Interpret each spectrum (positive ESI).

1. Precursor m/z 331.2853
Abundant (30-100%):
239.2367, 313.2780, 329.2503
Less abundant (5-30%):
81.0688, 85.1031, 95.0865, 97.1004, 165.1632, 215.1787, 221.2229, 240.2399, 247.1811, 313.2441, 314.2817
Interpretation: Composition C19H39O4+; not identified further. (p = 0.99). Elutes at 423 s.
Assigned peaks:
  81.0688 C6H9+
  95.0865 C7H11+
  97.1004 C7H13+
  165.1632 C12H21+
  215.1787 C16H23+
  239.2367 C16H31O+ (loss of C3H8O3)

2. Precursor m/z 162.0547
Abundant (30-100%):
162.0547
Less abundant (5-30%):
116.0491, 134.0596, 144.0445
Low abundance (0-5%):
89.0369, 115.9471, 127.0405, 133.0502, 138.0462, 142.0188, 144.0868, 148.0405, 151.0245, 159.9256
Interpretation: Composition C9H8NO2+; not identified further. Likely class: Quinolines and derivatives. May be an in-source fragment. (p = 1.00). Elutes at 91 s.
Assigned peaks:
  116.0491 C8H6N+ (loss of CH2O2)
  134.0596 C8H8NO+ (loss of CO)
  144.0445 C9H6NO+ (loss of H2O)
  148.0405 C8H6NO2+ (loss of CH2)
  162.0547 C9H8NO2+ (precursor)

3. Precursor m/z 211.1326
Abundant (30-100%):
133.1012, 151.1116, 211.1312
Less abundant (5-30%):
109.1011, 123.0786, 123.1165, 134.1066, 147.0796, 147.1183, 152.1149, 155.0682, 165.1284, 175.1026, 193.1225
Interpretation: Composition C12H19O3+; not identified further. (p = 1.00). Elutes at 138 s.
Assigned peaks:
  109.1011 C8H13+
  123.1165 C9H15+ (loss of C3H4O3)
  133.1012 C10H13+ (loss of C2H6O3)
  147.0796 C10H11O+ (loss of C2H8O2)
  151.1116 C10H15O+ (loss of C2H4O2)
  165.1284 C11H17O+ (loss of CH2O2)
  193.1225 C12H17O2+ (loss of H2O)
  211.1312 C12H19O3+ (precursor)
Possible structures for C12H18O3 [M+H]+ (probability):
  Jasmonic acid, CCC=CCC1C(=O)CCC1CC(=O)O: 11%
  not listed: 89%

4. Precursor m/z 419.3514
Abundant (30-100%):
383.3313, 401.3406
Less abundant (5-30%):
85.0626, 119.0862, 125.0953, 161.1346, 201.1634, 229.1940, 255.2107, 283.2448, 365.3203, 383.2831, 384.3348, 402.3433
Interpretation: Level 3: related to the [M+H-2H2O]+ ion of 5beta-Bufol, CC(CCCC(C)(O)CO)C1CCC2C3C(O)CC4CC(O)CCC4(C)C3CC(O)C12C, with +H2 (+2.0157 Da). Ion formula C27H47O3+. Treat the relationship as a lead only. Elutes at 311 s.
Assigned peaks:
  119.0862 C9H11+
  201.1634 C15H21+
  229.1940 C17H25+
  365.3203 C27H41+ (loss of 3 H2O)
  383.3313 C27H43O+ (loss of 2 H2O)
  401.3406 C27H45O2+ (loss of H2O)

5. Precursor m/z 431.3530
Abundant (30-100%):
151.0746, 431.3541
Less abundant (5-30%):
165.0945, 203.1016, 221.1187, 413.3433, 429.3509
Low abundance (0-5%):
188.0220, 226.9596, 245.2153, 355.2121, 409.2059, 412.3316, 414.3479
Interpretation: Composition C28H47O3+; not identified further. (p = 0.94). Elutes at 398 s.
Assigned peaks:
  151.0746 C9H11O2+
  221.1187 C13H17O3+
  413.3433 C28H45O2+ (loss of H2O)
  431.3541 C28H47O3+ (precursor)

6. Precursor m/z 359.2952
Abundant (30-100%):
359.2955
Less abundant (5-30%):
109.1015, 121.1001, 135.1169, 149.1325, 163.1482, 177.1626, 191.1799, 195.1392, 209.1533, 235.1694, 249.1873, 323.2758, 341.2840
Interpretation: Composition C24H39O2+; not identified further. Likely class: Steroids and steroid derivatives. (p = 1.00). Elutes at 370 s.
Assigned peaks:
  109.1015 C8H13+
  121.1001 C9H13+
  135.1169 C10H15+
  149.1325 C11H17+
  163.1482 C12H19+
  177.1626 C13H21+
  191.1799 C14H23+
  195.1392 C12H19O2+
  209.1533 C13H21O2+
  235.1694 C15H23O2+
  323.2758 C24H35+ (loss of 2 H2O)
  341.2840 C24H37O+ (loss of H2O)
  359.2955 C24H39O2+ (precursor)

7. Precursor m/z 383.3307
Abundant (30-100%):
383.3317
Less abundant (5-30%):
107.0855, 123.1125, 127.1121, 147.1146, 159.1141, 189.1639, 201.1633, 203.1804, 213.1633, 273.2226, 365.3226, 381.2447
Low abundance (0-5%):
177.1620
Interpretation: Composition C27H43O+; not identified further. Likely class: Steroids and steroid derivatives. (p = 1.00). Elutes at 318 s.
Assigned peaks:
  107.0855 C8H11+
  127.1121 C8H15O+
  189.1639 C14H21+
  201.1633 C15H21+
  203.1804 C15H23+
  213.1633 C16H21+
  273.2226 C19H29O+
  365.3226 C27H41+ (loss of H2O)
  383.3317 C27H43O+ (precursor)

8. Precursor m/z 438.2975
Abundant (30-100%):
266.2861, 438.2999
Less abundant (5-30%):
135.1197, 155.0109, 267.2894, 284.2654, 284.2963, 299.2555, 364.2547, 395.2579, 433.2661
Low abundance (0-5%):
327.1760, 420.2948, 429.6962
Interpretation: Composition C21H45NO6P+; not identified further. (p = 0.95). Elutes at 371 s.
Assigned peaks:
  155.0109 C3H8O5P+
  266.2861 C18H36N+
  284.2963 C18H38NO+
  395.2579 C19H40O6P+ (loss of C2H5N)
  438.2999 C21H45NO6P+ (precursor)

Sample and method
Organism: Homo sapiens
Instrument: impact
Preparation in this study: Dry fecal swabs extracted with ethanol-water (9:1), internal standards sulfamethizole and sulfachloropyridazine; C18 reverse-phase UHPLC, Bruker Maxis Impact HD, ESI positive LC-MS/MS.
Sample: clinical group: healthy; time: day 6; material: feces; method: C18 reverse phase, ESI positive, Maxis Impact HD; extract: ethanol-water (9:1)
Dataset: Malawi Legume Study
Keywords: Stool, metabolomics
Accession: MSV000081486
